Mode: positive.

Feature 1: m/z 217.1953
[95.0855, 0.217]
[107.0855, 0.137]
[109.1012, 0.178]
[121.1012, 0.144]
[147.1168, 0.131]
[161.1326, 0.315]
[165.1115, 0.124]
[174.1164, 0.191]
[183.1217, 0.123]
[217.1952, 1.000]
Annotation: Ion formula C16H25+; adduct and structure open. Confidence 1.00. It comes off at 705 s.
Assigned peaks: m/z 217.1952 precursor; m/z 161.1326 C12H17+; m/z 147.1168 C11H15+; m/z 121.1012 C9H13+; m/z 109.1012 C8H13+; m/z 107.0855 C8H11+; m/z 95.0855 C7H11+

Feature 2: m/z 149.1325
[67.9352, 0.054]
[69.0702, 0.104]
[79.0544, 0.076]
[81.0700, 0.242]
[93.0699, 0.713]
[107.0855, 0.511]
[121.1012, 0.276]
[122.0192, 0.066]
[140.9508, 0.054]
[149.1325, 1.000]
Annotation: Ion formula C11H17+; adduct and structure open. Confidence 1.00. It comes off at 705 s.
Assigned peaks: m/z 149.1325 precursor; m/z 121.1012 C9H13+; m/z 107.0855 C8H11+; m/z 93.0699 C7H9+; m/z 81.0700 C6H9+; m/z 79.0544 C6H7+; m/z 69.0702 C5H9+

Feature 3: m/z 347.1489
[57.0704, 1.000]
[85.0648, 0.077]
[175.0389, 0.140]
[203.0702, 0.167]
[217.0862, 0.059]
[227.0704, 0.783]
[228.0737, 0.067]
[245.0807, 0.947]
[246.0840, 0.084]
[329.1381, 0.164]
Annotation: Ion formula C19H23O6+; adduct and structure open. Likely class: Coumarins and derivatives. Confidence 1.00. It comes off at 687 s.
Assigned peaks: m/z 329.1381 C19H21O5+; m/z 245.0807 C14H13O4+; m/z 227.0704 C14H11O3+; m/z 217.0862 C13H13O3+; m/z 203.0702 C12H11O3+; m/z 175.0389 C10H7O3+; m/z 85.0648 C5H9O+; m/z 57.0704 C4H9+

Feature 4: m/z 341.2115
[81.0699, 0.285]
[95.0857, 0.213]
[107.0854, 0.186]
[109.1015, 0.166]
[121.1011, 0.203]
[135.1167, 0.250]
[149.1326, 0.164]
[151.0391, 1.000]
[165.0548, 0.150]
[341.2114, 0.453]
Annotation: Ion formula C22H29O3+; adduct and structure open. Likely class: Prenol lipids. Confidence 1.00. It comes off at 710 s.
Assigned peaks: m/z 341.2114 precursor; m/z 165.0548 C9H9O3+; m/z 151.0391 C8H7O3+; m/z 149.1326 C11H17+; m/z 135.1167 C10H15+; m/z 121.1011 C9H13+; m/z 109.1015 C8H13+; m/z 107.0854 C8H11+; m/z 95.0857 C7H11+; m/z 81.0699 C6H9+

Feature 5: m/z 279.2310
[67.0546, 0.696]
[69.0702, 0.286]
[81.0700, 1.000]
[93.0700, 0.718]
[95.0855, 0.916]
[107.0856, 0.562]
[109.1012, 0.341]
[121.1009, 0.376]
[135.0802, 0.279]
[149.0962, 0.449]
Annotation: Ion formula C18H31O2+; adduct and structure open. Likely class: Fatty Acyls. Confidence 1.00. It comes off at 692 s.
Assigned peaks: m/z 149.0962 C10H13O+; m/z 135.0802 C9H11O+; m/z 121.1009 C9H13+; m/z 109.1012 C8H13+; m/z 107.0856 C8H11+; m/z 95.0855 C7H11+; m/z 93.0700 C7H9+; m/z 81.0700 C6H9+; m/z 69.0702 C5H9+; m/z 67.0546 C5H7+

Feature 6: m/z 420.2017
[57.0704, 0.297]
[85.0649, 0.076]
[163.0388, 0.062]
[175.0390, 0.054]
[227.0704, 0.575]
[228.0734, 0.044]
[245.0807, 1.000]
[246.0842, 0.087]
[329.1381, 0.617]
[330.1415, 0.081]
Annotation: C22H30NO7+; most likely C22H26O7 as [M+NH4]+. No structure assigned. Likely class: Coumarins and derivatives. Confidence 0.99. It comes off at 688 s.
Assigned peaks: m/z 329.1381 C19H21O5+; m/z 245.0807 C14H13O4+; m/z 227.0704 C14H11O3+; m/z 175.0390 C10H7O3+; m/z 163.0388 C9H7O3+; m/z 85.0649 C5H9O+; m/z 57.0704 C4H9+
Candidates for C22H26O7 [M+NH4]+, with the chance of each: 30% CCC(=O)OC1c2c(ccc3ccc(=O)oc23)OC(C)(C)C1OC(=O)C(C)CC; 6% CCC(=O)OC1c2c(ccc3ccc(=O)oc23)OC(C)(C)C1OC(=O)CC(C)C (in silico); 64% something else

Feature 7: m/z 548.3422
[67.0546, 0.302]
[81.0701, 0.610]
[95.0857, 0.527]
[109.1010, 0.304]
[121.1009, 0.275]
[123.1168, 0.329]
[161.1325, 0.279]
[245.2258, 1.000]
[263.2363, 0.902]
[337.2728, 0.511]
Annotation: C27H50NO10+; most likely C27H46O10 as [M+NH4]+. No structure assigned. Confidence 0.91. It comes off at 702 s.
Assigned peaks: m/z 337.2728 C21H37O3+; m/z 263.2363 C18H31O+; m/z 245.2258 C18H29+; m/z 161.1325 C12H17+; m/z 123.1168 C9H15+; m/z 121.1009 C9H13+; m/z 109.1010 C8H13+; m/z 95.0857 C7H11+; m/z 81.0701 C6H9+; m/z 67.0546 C5H7+

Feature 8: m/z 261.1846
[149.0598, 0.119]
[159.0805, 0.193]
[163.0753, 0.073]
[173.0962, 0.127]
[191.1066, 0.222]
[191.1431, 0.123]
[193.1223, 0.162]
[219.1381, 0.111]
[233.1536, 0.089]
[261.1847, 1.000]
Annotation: Tentative composition C17H25O2+. Confidence 0.83. It comes off at 709 s.
Assigned peaks: m/z 261.1847 precursor; m/z 233.1536 C15H21O2+; m/z 219.1381 C14H19O2+; m/z 193.1223 C12H17O2+; m/z 191.1431 C13H19O+; m/z 191.1066 C12H15O2+; m/z 173.0962 C12H13O+; m/z 163.0753 C10H11O2+; m/z 159.0805 C11H11O+; m/z 149.0598 C9H9O2+

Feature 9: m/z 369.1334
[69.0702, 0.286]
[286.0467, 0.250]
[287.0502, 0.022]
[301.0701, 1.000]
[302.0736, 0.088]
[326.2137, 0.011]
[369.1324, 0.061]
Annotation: C21H21O6+; most likely C21H20O6 as [M+H]+. No structure assigned. Confidence 0.97. It comes off at 704 s.
Assigned peaks: m/z 369.1324 precursor; m/z 301.0701 C16H13O6+; m/z 286.0467 C15H10O6+•; m/z 69.0702 C5H9+

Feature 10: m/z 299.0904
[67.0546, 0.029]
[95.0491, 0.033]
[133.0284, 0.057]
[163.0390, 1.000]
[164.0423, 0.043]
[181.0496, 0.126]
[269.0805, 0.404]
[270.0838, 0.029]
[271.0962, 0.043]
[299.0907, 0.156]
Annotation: Ion formula C17H15O5+; adduct and structure open. Confidence 0.97. It comes off at 687 s.
Assigned peaks: m/z 299.0907 precursor; m/z 271.0962 C16H15O4+; m/z 269.0805 C16H13O4+; m/z 181.0496 C9H9O4+; m/z 163.0390 C9H7O3+; m/z 133.0284 C8H5O2+

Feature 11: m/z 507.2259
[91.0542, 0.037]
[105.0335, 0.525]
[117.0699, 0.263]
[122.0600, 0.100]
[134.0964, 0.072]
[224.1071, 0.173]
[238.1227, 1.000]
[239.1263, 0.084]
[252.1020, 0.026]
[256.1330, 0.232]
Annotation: [M+H]+ of Asperphenamate (C32H30N2O4); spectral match. O=C(NC(COC(=O)C(Cc1ccccc1)NC(=O)c1ccccc1)Cc1ccccc1)c1ccccc1. Compound class: Carboxylic acids and derivatives. It comes off at 699 s.
Assigned peaks: m/z 256.1330 C16H18NO2+; m/z 252.1020 C16H14NO2+; m/z 238.1227 C16H16NO+; m/z 224.1071 C15H14NO+; m/z 134.0964 C9H12N+; m/z 122.0600 C7H8NO+; m/z 117.0699 C9H9+; m/z 105.0335 C7H5O+ benzoyl

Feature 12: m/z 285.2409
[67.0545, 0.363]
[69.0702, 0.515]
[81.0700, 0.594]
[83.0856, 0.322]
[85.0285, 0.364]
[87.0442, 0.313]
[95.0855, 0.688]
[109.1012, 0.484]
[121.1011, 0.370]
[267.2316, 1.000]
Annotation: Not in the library, but it fragments like FA 18:2;O offset by -12.0000 = -C. Likely C17H32O3, observed as [M+H]+. The scaffold is a hypothesis. It comes off at 697 s.
Assigned peaks: m/z 267.2316 C17H31O2+; m/z 121.1011 C9H13+; m/z 109.1012 C8H13+; m/z 95.0855 C7H11+; m/z 83.0856 C6H11+; m/z 81.0700 C6H9+; m/z 69.0702 C5H9+; m/z 67.0545 C5H7+

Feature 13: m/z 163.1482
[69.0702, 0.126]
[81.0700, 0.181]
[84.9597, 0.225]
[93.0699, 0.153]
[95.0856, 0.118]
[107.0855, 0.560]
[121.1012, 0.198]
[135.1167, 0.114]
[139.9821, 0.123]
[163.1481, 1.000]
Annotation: Ion formula C12H19+; adduct and structure open. Confidence 0.99. It comes off at 705 s.
Assigned peaks: m/z 163.1481 precursor; m/z 135.1167 C10H15+; m/z 121.1012 C9H13+; m/z 107.0855 C8H11+; m/z 95.0856 C7H11+; m/z 93.0699 C7H9+; m/z 81.0700 C6H9+; m/z 69.0702 C5H9+

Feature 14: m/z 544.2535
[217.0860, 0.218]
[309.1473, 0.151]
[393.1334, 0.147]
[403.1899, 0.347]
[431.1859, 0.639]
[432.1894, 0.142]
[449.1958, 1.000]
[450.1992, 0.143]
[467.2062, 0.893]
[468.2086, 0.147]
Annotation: C29H38NO9+; most likely C29H34O9 as [M+NH4]+. No structure assigned. Confidence 0.95. It comes off at 699 s.
Assigned peaks: m/z 467.2062 C27H31O7+; m/z 449.1958 C27H29O6+; m/z 431.1859 C27H27O5+; m/z 403.1899 C26H27O4+; m/z 309.1473 C20H21O3+; m/z 217.0860 C13H13O3+

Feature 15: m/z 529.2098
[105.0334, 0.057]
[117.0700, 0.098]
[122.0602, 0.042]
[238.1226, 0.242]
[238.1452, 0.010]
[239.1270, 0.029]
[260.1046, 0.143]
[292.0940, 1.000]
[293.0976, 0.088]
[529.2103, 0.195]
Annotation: Neutral formula C32H30N2O4 ([M+Na]+); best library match Asperphenamate, SMILES O=C(NC(COC(=O)C(Cc1ccccc1)NC(=O)c1ccccc1)Cc1ccccc1)c1ccccc1. Belongs to Organic acids and derivatives > Carboxylic acids and derivatives. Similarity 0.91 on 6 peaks. It comes off at 701 s.
Assigned peaks: m/z 529.2103 precursor; m/z 292.0940 C16H15NNaO3+; m/z 260.1046 C16H15NNaO+; m/z 238.1226 C16H16NO+; m/z 122.0602 C7H8NO+; m/z 117.0700 C9H9+; m/z 105.0334 C7H5O+ benzoyl

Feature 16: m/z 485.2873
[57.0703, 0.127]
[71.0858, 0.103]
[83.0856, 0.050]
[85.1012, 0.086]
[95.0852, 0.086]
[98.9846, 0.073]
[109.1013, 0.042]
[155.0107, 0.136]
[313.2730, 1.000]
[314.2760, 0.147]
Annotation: C22H45O9P, [M+H]+: LPG 16:0 or an isomer (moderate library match). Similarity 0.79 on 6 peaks. It comes off at 702 s.
Assigned peaks: m/z 313.2730 C19H37O3+; m/z 155.0107 C3H8O5P+; m/z 109.1013 C8H13+

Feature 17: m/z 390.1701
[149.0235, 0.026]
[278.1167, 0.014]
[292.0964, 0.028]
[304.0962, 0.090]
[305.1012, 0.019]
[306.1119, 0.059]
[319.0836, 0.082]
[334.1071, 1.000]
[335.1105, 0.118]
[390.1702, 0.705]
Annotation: Ion formula C24H24NO4+; adduct and structure open. Confidence 0.94. It comes off at 709 s.
Assigned peaks: m/z 390.1702 precursor; m/z 334.1071 C20H16NO4+; m/z 306.1119 C19H16NO3+; m/z 304.0962 C19H14NO3+

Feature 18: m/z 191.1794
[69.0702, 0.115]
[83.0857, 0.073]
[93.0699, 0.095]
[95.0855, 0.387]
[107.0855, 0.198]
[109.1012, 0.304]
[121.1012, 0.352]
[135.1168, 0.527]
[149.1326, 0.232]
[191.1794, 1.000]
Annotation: Ion formula C14H23+; adduct and structure open. Confidence 1.00. It comes off at 706 s.
Assigned peaks: m/z 191.1794 precursor; m/z 149.1326 C11H17+; m/z 135.1168 C10H15+; m/z 121.1012 C9H13+; m/z 109.1012 C8H13+; m/z 107.0855 C8H11+; m/z 95.0855 C7H11+; m/z 93.0699 C7H9+; m/z 83.0857 C6H11+; m/z 69.0702 C5H9+

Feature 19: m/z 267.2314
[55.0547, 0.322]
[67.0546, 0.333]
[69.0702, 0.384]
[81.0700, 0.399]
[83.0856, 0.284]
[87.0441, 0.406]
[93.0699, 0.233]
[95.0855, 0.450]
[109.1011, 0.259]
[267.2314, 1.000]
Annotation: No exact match. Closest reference: FA 18:1 ([M+H-H2O]+ 265.2526), shifted by +1.9793 (+O -CH2). Ion formula C17H31O2+. The link is tentative. It comes off at 696 s.
Assigned peaks: m/z 267.2314 precursor; m/z 109.1011 C8H13+; m/z 95.0855 C7H11+; m/z 93.0699 C7H9+; m/z 87.0441 C4H7O2+; m/z 83.0856 C6H11+; m/z 81.0700 C6H9+; m/z 69.0702 C5H9+; m/z 67.0546 C5H7+; m/z 55.0547 C4H7+

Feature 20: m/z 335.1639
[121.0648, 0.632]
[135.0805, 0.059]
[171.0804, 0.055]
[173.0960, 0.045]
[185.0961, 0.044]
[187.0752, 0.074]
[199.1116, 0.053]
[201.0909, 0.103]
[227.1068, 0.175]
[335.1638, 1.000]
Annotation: Ion formula C22H23O3+; adduct and structure open. Confidence 1.00. It comes off at 704 s.
Assigned peaks: m/z 335.1638 precursor; m/z 227.1068 C15H15O2+; m/z 201.0909 C13H13O2+; m/z 199.1116 C14H15O+; m/z 187.0752 C12H11O2+; m/z 185.0961 C13H13O+; m/z 173.0960 C12H13O+; m/z 171.0804 C12H11O+; m/z 135.0805 C9H11O+; m/z 121.0648 C8H9O+

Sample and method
Instrument: Q-Exactive plus
Preparation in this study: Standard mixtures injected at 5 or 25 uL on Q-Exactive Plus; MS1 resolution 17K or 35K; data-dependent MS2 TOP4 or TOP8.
Sample metadata: dose: concentration level 1; run type: standard; material: NIH standard mixture; method: MS1 resolution 17K, TOP8
Dataset: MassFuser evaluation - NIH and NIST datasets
Tags: MassFuser, Q-Exactive, Standard mixture, Matrix
Accession: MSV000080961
